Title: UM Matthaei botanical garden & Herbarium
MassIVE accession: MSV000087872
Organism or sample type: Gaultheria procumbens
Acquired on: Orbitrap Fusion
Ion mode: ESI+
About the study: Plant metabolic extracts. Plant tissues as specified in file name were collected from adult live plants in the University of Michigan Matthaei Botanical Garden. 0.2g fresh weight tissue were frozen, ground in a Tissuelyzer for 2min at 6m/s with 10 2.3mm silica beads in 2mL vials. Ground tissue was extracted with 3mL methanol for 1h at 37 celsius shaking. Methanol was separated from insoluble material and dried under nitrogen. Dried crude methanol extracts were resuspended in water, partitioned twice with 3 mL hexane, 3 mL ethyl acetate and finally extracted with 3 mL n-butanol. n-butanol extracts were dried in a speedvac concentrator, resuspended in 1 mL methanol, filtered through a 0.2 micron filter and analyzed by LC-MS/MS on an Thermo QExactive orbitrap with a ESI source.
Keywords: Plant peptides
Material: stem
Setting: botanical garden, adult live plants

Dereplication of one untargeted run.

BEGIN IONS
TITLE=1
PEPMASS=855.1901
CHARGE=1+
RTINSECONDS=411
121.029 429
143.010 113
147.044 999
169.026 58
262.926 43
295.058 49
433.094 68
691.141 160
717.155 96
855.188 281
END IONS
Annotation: No annotation.

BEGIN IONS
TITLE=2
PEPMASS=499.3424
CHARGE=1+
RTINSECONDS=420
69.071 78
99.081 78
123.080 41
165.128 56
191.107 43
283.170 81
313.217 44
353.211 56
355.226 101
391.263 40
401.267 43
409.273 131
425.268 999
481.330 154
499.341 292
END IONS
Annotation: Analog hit: Ecdysterone | CC(C)(O)CCC(O)C(C)(O)C1CCC2(O)C3=CC(=O)C4CC(O)C(O)CC4(C)C3CCC12C | [M+H-2H2O]+ | delta +54.0470 | +C4H6. 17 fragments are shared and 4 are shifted. That gives C31H47O5+. The link is tentative.
Annotated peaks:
  m/z 499.341 precursor
  m/z 481.330 C31H45O4+ loss of H2O
  m/z 425.268 C27H37O4+ loss of C4H10O
  m/z 409.273 C27H37O3+ loss of C4H10O2
  m/z 401.267 C25H37O4+ loss of C6H10O
  m/z 355.226 C23H31O3+
  m/z 353.211 C23H29O3+
  m/z 313.217 C21H29O2+
  m/z 283.170 C19H23O2+
  m/z 191.107 C12H15O2+
  m/z 165.128 C11H17O+
  m/z 123.080 C8H11O+
  m/z 99.081 C6H11O+
  m/z 69.071 C5H9+

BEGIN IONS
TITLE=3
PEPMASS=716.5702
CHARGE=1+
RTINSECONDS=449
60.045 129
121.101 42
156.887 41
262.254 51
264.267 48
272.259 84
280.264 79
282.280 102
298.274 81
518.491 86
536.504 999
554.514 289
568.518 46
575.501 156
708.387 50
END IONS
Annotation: Composition C40H78NO9+; not identified further. Class: Sphingolipids. Confidence 0.99.
Annotated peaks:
  m/z 575.501 C37H67O4+
  m/z 554.514 C34H68NO4+
  m/z 536.504 C34H66NO3+
  m/z 518.491 C34H64NO2+
  m/z 298.274 C18H36NO2+
  m/z 282.280 C18H36NO+
  m/z 280.264 C18H34NO+
  m/z 272.259 C16H34NO2+
  m/z 262.254 C18H32N+
  m/z 121.101 C9H13+
  m/z 60.045 C2H6NO+

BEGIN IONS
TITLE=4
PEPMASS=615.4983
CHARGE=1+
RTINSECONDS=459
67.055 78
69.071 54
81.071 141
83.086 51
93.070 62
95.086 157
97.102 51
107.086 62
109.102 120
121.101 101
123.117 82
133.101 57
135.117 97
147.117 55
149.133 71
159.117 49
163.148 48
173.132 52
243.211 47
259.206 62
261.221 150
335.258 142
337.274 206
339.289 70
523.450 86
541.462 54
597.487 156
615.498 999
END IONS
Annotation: Composition C39H67O5+; not identified further. Class: Glycerolipids. Confidence 0.99.
Annotated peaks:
  m/z 615.498 precursor
  m/z 597.487 C39H65O4+ loss of H2O
  m/z 541.462 C36H61O3+ loss of C3H6O2
  m/z 523.450 C36H59O2+ loss of C3H8O3
  m/z 339.289 C21H39O3+
  m/z 337.274 C21H37O3+
  m/z 335.258 C21H35O3+
  m/z 261.221 C18H29O+
  m/z 259.206 C18H27O+
  m/z 243.211 C18H27+
  m/z 173.132 C13H17+
  m/z 163.148 C12H19+
  m/z 159.117 C12H15+
  m/z 149.133 C11H17+
  m/z 147.117 C11H15+
  m/z 135.117 C10H15+
  m/z 133.101 C10H13+
  m/z 123.117 C9H15+
  m/z 121.101 C9H13+
  m/z 109.102 C8H13+
  m/z 107.086 C8H11+
  m/z 97.102 C7H13+
  m/z 95.086 C7H11+
  m/z 93.070 C7H9+
  m/z 83.086 C6H11+
  m/z 81.071 C6H9+
  m/z 69.071 C5H9+
  m/z 67.055 C5H7+

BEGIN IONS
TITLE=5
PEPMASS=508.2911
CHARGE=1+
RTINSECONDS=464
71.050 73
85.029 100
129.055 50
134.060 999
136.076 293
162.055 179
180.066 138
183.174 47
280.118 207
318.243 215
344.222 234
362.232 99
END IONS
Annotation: Ion C27H42NO8+, likely [M+H]+ of C27H41NO8; structure open. Confidence 0.93.
Candidates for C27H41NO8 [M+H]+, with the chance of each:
  CCCCCCCCCCCC(=O)NC(=Cc1ccc(OC2OC(C)C(O)C(O)C2O)cc1)C(=O)O (in silico), p=0.19
  none of these, p=0.81
Annotated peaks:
  m/z 362.232 C21H32NO4+
  m/z 344.222 C21H30NO3+
  m/z 318.243 C20H32NO2+
  m/z 280.118 C14H18NO5+
  m/z 183.174 C12H23O+
  m/z 180.066 C9H10NO3+
  m/z 162.055 C9H8NO2+
  m/z 136.076 C8H10NO+
  m/z 134.060 C8H8NO+
  m/z 129.055 C6H9O3+
  m/z 85.029 C4H5O2+
  m/z 71.050 C4H7O+
